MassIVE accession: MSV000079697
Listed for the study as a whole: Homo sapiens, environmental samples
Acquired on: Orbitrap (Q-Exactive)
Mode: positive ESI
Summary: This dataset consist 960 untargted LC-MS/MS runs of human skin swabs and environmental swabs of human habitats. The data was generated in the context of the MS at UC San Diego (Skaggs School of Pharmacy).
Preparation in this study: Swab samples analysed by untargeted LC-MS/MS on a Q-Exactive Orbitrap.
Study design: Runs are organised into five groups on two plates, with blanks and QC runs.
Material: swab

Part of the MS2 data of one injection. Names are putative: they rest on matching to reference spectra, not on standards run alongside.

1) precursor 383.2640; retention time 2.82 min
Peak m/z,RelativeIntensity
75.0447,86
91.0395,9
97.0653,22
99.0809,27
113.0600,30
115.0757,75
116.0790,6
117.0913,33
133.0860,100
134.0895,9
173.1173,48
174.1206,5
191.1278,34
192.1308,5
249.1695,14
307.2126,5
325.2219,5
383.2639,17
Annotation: Likely formula C18H38O8 ([M+H]+, ion C18H39O8+). Likely class: Organooxygen compounds.
Assigned peaks: 383.2639 = C18H39O8+ precursor; 325.2219 = C15H33O7+ (C3H6O lost); 307.2126 = C15H31O6+ (C3H8O2 lost); 249.1695 = C12H25O5+ (C6H14O3 lost); 191.1278 = C9H19O4+ (C9H20O4 lost); 173.1173 = C9H17O3+; 117.0913 = C6H13O2+; 115.0757 = C6H11O2+; 113.0600 = C6H9O2+; 99.0809 = C6H11O+; 97.0653 = C6H9O+; 91.0395 = C3H7O3+; 75.0447 = C3H7O2+

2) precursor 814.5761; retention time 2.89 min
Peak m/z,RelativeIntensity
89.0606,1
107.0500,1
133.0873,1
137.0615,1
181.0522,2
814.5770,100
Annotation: Unassigned.

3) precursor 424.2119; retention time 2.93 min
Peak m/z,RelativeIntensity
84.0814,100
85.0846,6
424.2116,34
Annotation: Likely formula C25H29NO5 ([M+H]+, ion C25H30NO5+). Likely class: Macrolides and analogues.
Chance of each structure for C25H29NO5 [M+H]+: COc1cc2c(cc1O)C1CC(CC3CCCCN31)OC(=O)CCc1ccc(cc1)O2, p=21%; COc1ccc2c(c1O)-c1cc(ccc1O)CCC(=O)OC1CC3CCCCN3C2C1, p=5%; COc1ccc2c(c1O)-c1cccc(c1)C(O)CC(=O)OC1CC3CCCCN3C2C1, p=3%; COc1cccc2c1Oc1cc(ccc1O)CCC(=O)OC1CC3CCCCN3C2C1, p=3%; none of these, p=68%
Assigned peaks: 424.2116 = C25H30NO5+ precursor; 84.0814 = C5H10N+

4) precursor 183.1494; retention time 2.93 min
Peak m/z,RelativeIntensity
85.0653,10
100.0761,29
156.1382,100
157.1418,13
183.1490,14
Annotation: Likely formula C10H18N2O ([M+H]+, ion C10H19N2O+).
Assigned peaks: 183.1490 = C10H19N2O+ precursor; 156.1382 = C9H18NO+ (HCN lost); 100.0761 = C5H10NO+ (C5H9N lost); 85.0653 = C5H9O+ (C5H10N2 lost)

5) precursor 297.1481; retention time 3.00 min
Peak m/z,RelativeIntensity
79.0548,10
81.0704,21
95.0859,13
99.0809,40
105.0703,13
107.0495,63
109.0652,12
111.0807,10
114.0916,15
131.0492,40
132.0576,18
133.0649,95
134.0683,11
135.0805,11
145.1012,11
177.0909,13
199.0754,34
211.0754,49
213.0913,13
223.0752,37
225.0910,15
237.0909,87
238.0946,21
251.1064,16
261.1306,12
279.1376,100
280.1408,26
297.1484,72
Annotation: Likely formula C19H20O3 ([M+H]+, ion C19H21O3+).
Assigned peaks: 297.1484 = C19H21O3+ precursor; 279.1376 = C19H19O2+ (H2O lost); 251.1064 = C17H15O2+ (C2H6O lost); 237.0909 = C16H13O2+ (C3H8O lost); 225.0910 = C15H13O2+ (C4H8O lost); 223.0752 = C15H11O2+ (C4H10O lost); 213.0913 = C14H13O2+ (C5H8O lost); 211.0754 = C14H11O2+ (C5H10O lost); 199.0754 = C13H11O2+ (C6H10O lost); 177.0909 = C11H13O2+ (C8H8O lost); 145.1012 = C11H13+ (C8H8O3 lost); 135.0805 = C9H11O+ (C10H10O2 lost); 133.0649 = C9H9O+ (C10H12O2 lost); 132.0576 = C9H8O+•; 131.0492 = C9H7O+ (C10H14O2 lost); 111.0807 = C7H11O+ (C12H10O2 lost); 109.0652 = C7H9O+ (C12H12O2 lost); 107.0495 = C7H7O+ (C12H14O2 lost); 105.0703 = C8H9+ (C11H12O3 lost); 99.0809 = C6H11O+ (C13H10O2 lost); 95.0859 = C7H11+; 81.0704 = C6H9+; 79.0548 = C6H7+

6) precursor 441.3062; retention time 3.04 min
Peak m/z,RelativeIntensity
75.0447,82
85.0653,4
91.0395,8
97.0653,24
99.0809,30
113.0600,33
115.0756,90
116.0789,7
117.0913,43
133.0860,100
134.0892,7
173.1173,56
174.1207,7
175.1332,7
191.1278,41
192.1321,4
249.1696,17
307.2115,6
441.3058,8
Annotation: Likely formula C21H44O9 ([M+H]+, ion C21H45O9+). Likely class: Organooxygen compounds.
Assigned peaks: 441.3058 = C21H45O9+ precursor; 307.2115 = C15H31O6+ (C6H14O3 lost); 249.1696 = C12H25O5+ (C9H20O4 lost); 191.1278 = C9H19O4+; 175.1332 = C9H19O3+; 173.1173 = C9H17O3+; 117.0913 = C6H13O2+; 115.0756 = C6H11O2+; 113.0600 = C6H9O2+; 99.0809 = C6H11O+; 97.0653 = C6H9O+; 91.0395 = C3H7O3+; 85.0653 = C5H9O+; 75.0447 = C3H7O2+

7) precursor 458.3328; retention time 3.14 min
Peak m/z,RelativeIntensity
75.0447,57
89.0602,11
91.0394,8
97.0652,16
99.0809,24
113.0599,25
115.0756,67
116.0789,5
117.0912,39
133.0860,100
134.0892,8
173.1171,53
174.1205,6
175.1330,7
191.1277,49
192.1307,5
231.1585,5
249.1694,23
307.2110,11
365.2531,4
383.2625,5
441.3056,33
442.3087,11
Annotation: Likely formula C21H44O9 ([M+NH4]+, ion C21H48NO9+). Likely class: Organooxygen compounds.
Assigned peaks: 441.3056 = C21H45O9+ (NH3 lost); 365.2531 = C18H37O7+ (C3H11NO2 lost); 249.1694 = C12H25O5+; 231.1585 = C12H23O4+; 191.1277 = C9H19O4+; 175.1330 = C9H19O3+; 173.1171 = C9H17O3+; 117.0912 = C6H13O2+; 115.0756 = C6H11O2+; 113.0599 = C6H9O2+; 99.0809 = C6H11O+; 97.0652 = C6H9O+; 91.0394 = C3H7O3+; 89.0602 = C4H9O2+; 75.0447 = C3H7O2+

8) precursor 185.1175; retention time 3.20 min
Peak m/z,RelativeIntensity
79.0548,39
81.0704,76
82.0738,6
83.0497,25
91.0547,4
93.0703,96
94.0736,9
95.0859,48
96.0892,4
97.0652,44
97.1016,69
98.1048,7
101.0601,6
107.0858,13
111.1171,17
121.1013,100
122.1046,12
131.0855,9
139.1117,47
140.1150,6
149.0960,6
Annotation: Likely formula C10H16O3 ([M+H]+, ion C10H17O3+).
Assigned peaks: 149.0960 = C10H13O+ (2 H2O lost); 139.1117 = C9H15O+ (CH2O2 lost); 131.0855 = C10H11+ (3 H2O lost); 121.1013 = C9H13+ (CH2O2 + H2O lost); 111.1171 = C8H15+ (C2H2O3 lost); 107.0858 = C8H11+ (C2H6O3 lost); 101.0601 = C5H9O2+ (C5H8O lost); 97.1016 = C7H13+ (C3H4O3 lost); 97.0652 = C6H9O+ (C4H8O2 lost); 95.0859 = C7H11+ (C3H6O3 lost); 93.0703 = C7H9+ (C3H8O3 lost); 91.0547 = C7H7+ (C3H10O3 lost); 83.0497 = C5H7O+ (C5H10O2 lost); 81.0704 = C6H9+ (C4H8O3 lost); 79.0548 = C6H7+ (C4H10O3 lost)

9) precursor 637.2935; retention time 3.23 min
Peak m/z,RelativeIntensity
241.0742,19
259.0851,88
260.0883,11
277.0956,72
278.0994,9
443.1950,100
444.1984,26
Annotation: Unknown.

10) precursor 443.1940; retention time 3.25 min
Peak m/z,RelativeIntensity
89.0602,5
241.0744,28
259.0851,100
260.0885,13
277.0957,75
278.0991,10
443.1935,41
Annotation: Unassigned.

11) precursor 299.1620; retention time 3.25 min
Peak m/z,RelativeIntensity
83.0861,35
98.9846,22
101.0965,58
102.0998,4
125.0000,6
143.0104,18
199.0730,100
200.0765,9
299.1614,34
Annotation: Level 3: C12H27O6P | [M+H]+ | Bis(2-butoxyethyl) hydrogen phosphate or isomer | CCCCOCCOP(=O)(O)OCCOCCCC.
Assigned peaks: 299.1614 = C12H28O6P+ precursor; 199.0730 = C6H16O5P+ (C6H12O lost); 143.0104 = C2H8O5P+ (C10H20O lost); 101.0965 = C6H13O+ (C6H15O5P lost); 98.9846 = H4O4P+; 83.0861 = C6H11+

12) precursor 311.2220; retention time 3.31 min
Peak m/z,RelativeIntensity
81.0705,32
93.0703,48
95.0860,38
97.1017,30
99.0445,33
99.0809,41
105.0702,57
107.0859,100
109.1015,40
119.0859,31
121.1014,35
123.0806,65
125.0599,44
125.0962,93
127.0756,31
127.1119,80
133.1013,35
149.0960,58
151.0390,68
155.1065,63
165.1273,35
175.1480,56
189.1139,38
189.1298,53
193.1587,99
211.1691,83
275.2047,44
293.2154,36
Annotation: Ion formula C18H31O4+; adduct and structure open.
Assigned peaks: 211.1691 = C13H23O2+ (C5H8O2 lost); 193.1587 = C13H21O+ (C5H10O3 lost); 175.1480 = C13H19+ (C5H12O4 lost); 165.1273 = C11H17O+ (C7H14O3 lost); 155.1065 = C9H15O2+ (C9H16O2 lost); 151.0390 = C8H7O3+ (C10H24O lost); 149.0960 = C10H13O+ (C8H18O3 lost); 127.1119 = C8H15O+ (C10H16O3 lost); 127.0756 = C7H11O2+ (C11H20O2 lost); 125.0962 = C8H13O+ (C10H18O3 lost); 125.0599 = C7H9O2+ (C11H22O2 lost); 123.0806 = C8H11O+ (C10H20O3 lost); 121.1014 = C9H13+ (C9H18O4 lost); 119.0859 = C9H11+ (C9H20O4 lost); 109.1015 = C8H13+; 107.0859 = C8H11+; 105.0702 = C8H9+; 99.0809 = C6H11O+; 99.0445 = C5H7O2+; 97.1017 = C7H13+; 95.0860 = C7H11+; 93.0703 = C7H9+; 81.0705 = C6H9+
